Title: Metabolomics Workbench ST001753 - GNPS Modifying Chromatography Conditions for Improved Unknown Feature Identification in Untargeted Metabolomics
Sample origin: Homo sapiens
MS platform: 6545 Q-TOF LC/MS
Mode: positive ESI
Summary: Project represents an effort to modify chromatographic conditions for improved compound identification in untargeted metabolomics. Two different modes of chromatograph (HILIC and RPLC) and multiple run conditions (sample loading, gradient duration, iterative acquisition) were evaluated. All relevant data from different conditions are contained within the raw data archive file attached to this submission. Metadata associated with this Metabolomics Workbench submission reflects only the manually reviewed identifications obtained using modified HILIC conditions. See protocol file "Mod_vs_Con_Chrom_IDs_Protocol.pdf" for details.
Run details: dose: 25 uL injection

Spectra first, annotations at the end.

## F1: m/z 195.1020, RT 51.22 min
195.1011 43 precursor
163.0742 82 C10H11O2+ loss of CH4O
153.0536 28 C8H9O3+ loss of C3H6
135.0807 14 C9H11O+ loss of C2H4O2
135.0434 23 C8H7O2+ loss of C3H8O
123.0440 26 C7H7O2+ loss of C4H8O
121.0283 21 C7H5O2+ loss of C4H10O
108.0568 43 C7H8O+•
95.0853 28 C7H11+
93.0699 18 C7H9+
91.0545 19 C7H7+
71.0492 100 C4H7O+
67.0543 16 C5H7+
65.0384 16 C5H5+
59.0133 17 C2H3O2+
57.0336 22 C3H5O+
43.0545 94 C3H7+
43.0183 14 C2H3O+
## F2: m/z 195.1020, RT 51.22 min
195.1015 26 precursor
165.0901 11 C10H13O2+ loss of CH2O
163.0751 45 C10H11O2+ loss of CH4O
153.0539 27 C8H9O3+ loss of C3H6
136.0517 12 C8H8O2+•
135.0428 24
123.0433 14 C7H7O2+ loss of C4H8O
121.0287 17 C7H5O2+ loss of C4H10O
108.0569 27 C7H8O+•
95.0856 23 C7H11+
93.0696 11 C7H9+
91.0536 19 C7H7+
79.0535 11 C6H7+
71.0491 100 C4H7O+
67.0545 17 C5H7+
57.0340 16 C3H5O+
43.0547 50 C3H7+
43.0185 12 C2H3O+
## F3: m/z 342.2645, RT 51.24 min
342.2639 21 precursor
283.1902 9 C16H27O4+ loss of C3H9N
181.1589 4
163.1478 4
144.1021 4
97.1013 4
86.0305 2
85.0281 100 C4H5O2+
60.0810 17 C3H10N+
## F4: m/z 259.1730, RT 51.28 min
164.8730 34
163.1482 30 C12H19+ loss of C2H8O2S
125.0957 29 C8H13O+
121.1010 39 C9H13+
107.0848 37 C8H11+
97.1004 39 C7H13+
95.0859 36 C7H11+
93.0695 29 C7H9+
83.0854 100 C6H11+
81.0697 53 C6H9+
73.0276 30 C3H5O2+
71.0867 42
69.0703 58 C5H9+
67.0547 32 C5H7+
61.0109 77 C2H5S+
57.0701 81 C4H9+
55.0543 92 C4H7+
43.0550 30 C3H7+
## F5: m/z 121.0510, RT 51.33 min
121.0506 100 precursor
105.0696 3
103.0549 2
94.0401 65 C4H4N3+ loss of HCN
91.0536 4
90.9956 1
79.0546 2
77.0387 6
67.0291 22 C3H3N2+ loss of C2H2N2
65.0387 2
52.0186 6 C3H2N+ loss of C2H3N3
43.0298 6
## F6: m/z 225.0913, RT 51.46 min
197.0966 49 C14H13O+ loss of CO
194.0722 6
193.0653 3
189.0908 5
168.8581 4
165.0698 33 C13H9+ loss of C2H4O2
160.9046 3
151.8638 4
109.0890 3
105.0336 100 C7H5O+
104.0606 5
83.0866 5
81.0692 5
77.0395 14 C6H5+
73.0661 5
69.0694 3
55.0540 5 C4H7+
43.0541 5 C3H7+
## F7: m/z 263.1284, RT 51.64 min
135.0439 100 C8H7O2+
129.0910 11 C7H13O2+
107.0489 20 C7H7O+
83.0854 46 C6H11+
79.0539 7 C6H7+
77.0388 4
73.0645 6 C4H9O+
71.0491 3
59.0492 3
57.0702 7 C4H9+
55.0545 91 C4H7+
## F8: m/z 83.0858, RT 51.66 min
67.0548 7 C5H7+ loss of CH4
65.0377 3
55.0544 100 C4H7+ loss of C2H4
54.9476 9
53.9398 3
53.0385 11 C4H5+ loss of C2H6
43.0555 11
41.0391 51 C3H5+ loss of C3H6
## F9: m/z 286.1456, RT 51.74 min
286.1431 27 precursor
202.0577 4
201.0544 100 C12H9O3+ loss of C5H11N
173.0595 6 C11H9O2+
171.0437 9 C11H7O2+
151.0984 2
143.0485 7 C10H7O+
135.0439 25 C8H7O2+
115.0537 5 C9H7+
112.0753 8 C6H10NO+
86.0969 4 C5H12N+
84.0805 4 C5H10N+
69.0699 6 C5H9+
## F10: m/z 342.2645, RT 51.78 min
342.2637 25 precursor
283.1906 6 C16H27O4+ loss of C3H9N
144.1019 4
97.1010 3
85.0287 100 C4H5O2+
83.0857 2
60.0812 17 C3H10N+
## F11: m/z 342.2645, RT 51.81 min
342.2636 25 precursor
283.1898 6 C16H27O4+ loss of C3H9N
144.1015 3
97.1008 3
85.0285 100 C4H5O2+
83.0857 2
60.0811 18 C3H10N+
## F12: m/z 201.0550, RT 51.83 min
201.0541 13 precursor
173.0596 4
171.0441 13 C11H7O2+ loss of CH2O
168.8650 2
166.0777 3
159.0431 6 C10H7O2+ loss of C2H2O
143.0488 44 C10H7O+ loss of C2H2O2
127.0545 2
117.0681 5
115.0539 100 C9H7+ loss of C3H2O3
103.0530 3

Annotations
F1 (195.1020): Composition C11H15O3+; not identified further.
F2 (195.1020): Composition C11H15O3+; not identified further.
F3 (342.2645): Fragments are those of a acylcarnitine. Mass fits CAR 12:1, C19H35NO4, as [M+H]+.
F4 (259.1730): Level 4: C14H27O2S+.
F5 (121.0510): Level 2: Purine | C5H4N4 | [M+H]+ | c1ncc2nc[nH]c2n1
F6 (225.0913): Composition C15H13O2+; not identified further. Confidence 1.00.
F7 (263.1284): Composition C15H19O4+; not identified further. Confidence 1.00.
F8 (83.0858): Composition C6H11+; not identified further. Confidence 0.94.
F9 (286.1456): Composition C17H20NO3+; not identified further. Likely class: Benzodioxoles. Confidence 1.00.
F10 (342.2645): Lipid: CAR 12:1 (C19H35NO4, [M+H]+).
F11 (342.2645): Lipid: CAR 12:1 (C19H35NO4, [M+H]+).
F12 (201.0550): Composition C12H9O3+; not identified further. Likely class: Benzodioxoles. Confidence 1.00.
Possible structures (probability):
  Piperic Acid, O=C(O)C=CC=Cc1ccc2c(c1)OCO2 as [M+H-H2O]+, p=0.30
  4-(1,3-benzodioxol-5-ylmethylidene)cyclobut-2-en-1-one, O=C1C=CC1=Cc1ccc2c(c1)OCO2 as [M+H]+, p=0.03
  not listed, p=0.67
